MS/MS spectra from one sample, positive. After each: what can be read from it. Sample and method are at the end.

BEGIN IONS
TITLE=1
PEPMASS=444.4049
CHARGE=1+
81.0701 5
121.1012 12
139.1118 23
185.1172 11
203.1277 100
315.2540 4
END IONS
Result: The ion is C26H54NO4+. Class: Fatty Acyls. Retention 659 s.
Fragment ions: 81.0701: C6H9+; 121.1012: C9H13+; 139.1118: C9H15O+; 185.1172: C10H17O3+; 203.1277: C10H19O4+; 315.2540: C18H35O4+

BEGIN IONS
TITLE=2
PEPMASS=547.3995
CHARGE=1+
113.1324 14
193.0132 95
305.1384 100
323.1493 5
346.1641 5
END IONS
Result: The ion is C33H55O6+. Class: Benzene and substituted derivatives. Retention 659 s.
Fragment ions: 113.1324: C8H17+; 193.0132: C9H5O5+; 305.1384: C17H21O5+; 323.1493: C17H23O6+

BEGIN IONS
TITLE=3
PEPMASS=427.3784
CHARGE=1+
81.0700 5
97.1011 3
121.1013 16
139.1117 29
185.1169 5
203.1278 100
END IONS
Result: Likely formula C26H50O4 ([M+H]+, ion C26H51O4+). Class: Fatty Acyls. Retention 659 s.
Fragment ions: 81.0700: C6H9+; 121.1013: C9H13+; 139.1117: C9H15O+; 185.1169: C10H17O3+; 203.1278: C10H19O4+
Structure candidates for C26H50O4 [M+H]+, most likely first: bis (2ethylhexyl) sebacate, CCCCC(CC)COC(=O)CCCCCCCCC(=O)OCC(CC)CCCC 23%; Dioctyl sebacate, CCCCCCCCOC(=O)CCCCCCCCC(=O)OCCCCCCCC 9%; 10-O-(2-ethylhexyl) 1-O-octyl decanedioate, CCCCCCCCOC(=O)CCCCCCCCC(=O)OCC(CC)CCCC 5%; bis(6-methylheptyl) decanedioate, CC(C)CCCCCOC(=O)CCCCCCCCC(=O)OCCCCCC(C)C 4%; not listed 59%

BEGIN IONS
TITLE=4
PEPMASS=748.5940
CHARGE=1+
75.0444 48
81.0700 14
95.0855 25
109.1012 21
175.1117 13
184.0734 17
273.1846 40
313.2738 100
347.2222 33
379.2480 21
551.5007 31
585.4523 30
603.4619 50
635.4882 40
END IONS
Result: Head-group and chain ions give monogalactosyldiacylglycerol: MGDG 16:0_16:0, C41H78O10, [M+NH4]+. Retention 660 s.
Fragment ions: 75.0444: C3H7O2+; 81.0700: C6H9+; 95.0855: C7H11+; 109.1012: C8H13+; 175.1117: C12H15O+; 273.1846: C18H25O2+; 313.2738: C19H37O3+; 347.2222: C21H31O4+; 379.2480: C22H35O5+; 635.4882: C38H67O7+

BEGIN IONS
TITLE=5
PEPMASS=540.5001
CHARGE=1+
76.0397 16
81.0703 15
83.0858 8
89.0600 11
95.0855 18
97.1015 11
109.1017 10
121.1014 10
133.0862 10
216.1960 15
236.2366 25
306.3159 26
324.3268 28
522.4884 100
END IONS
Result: The ion is C33H66NO4+. Retention 678 s.
Fragment ions: 76.0397: C2H6NO2+; 81.0703: C6H9+; 83.0858: C6H11+; 95.0855: C7H11+; 97.1015: C7H13+; 109.1017: C8H13+; 121.1014: C9H13+; 216.1960: C12H26NO2+; 236.2366: C16H30N+; 306.3159: C21H40N+; 324.3268: C21H42NO+; 522.4884: C33H64NO3+

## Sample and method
MS platform: Q Exactive
Run type: blank
Method: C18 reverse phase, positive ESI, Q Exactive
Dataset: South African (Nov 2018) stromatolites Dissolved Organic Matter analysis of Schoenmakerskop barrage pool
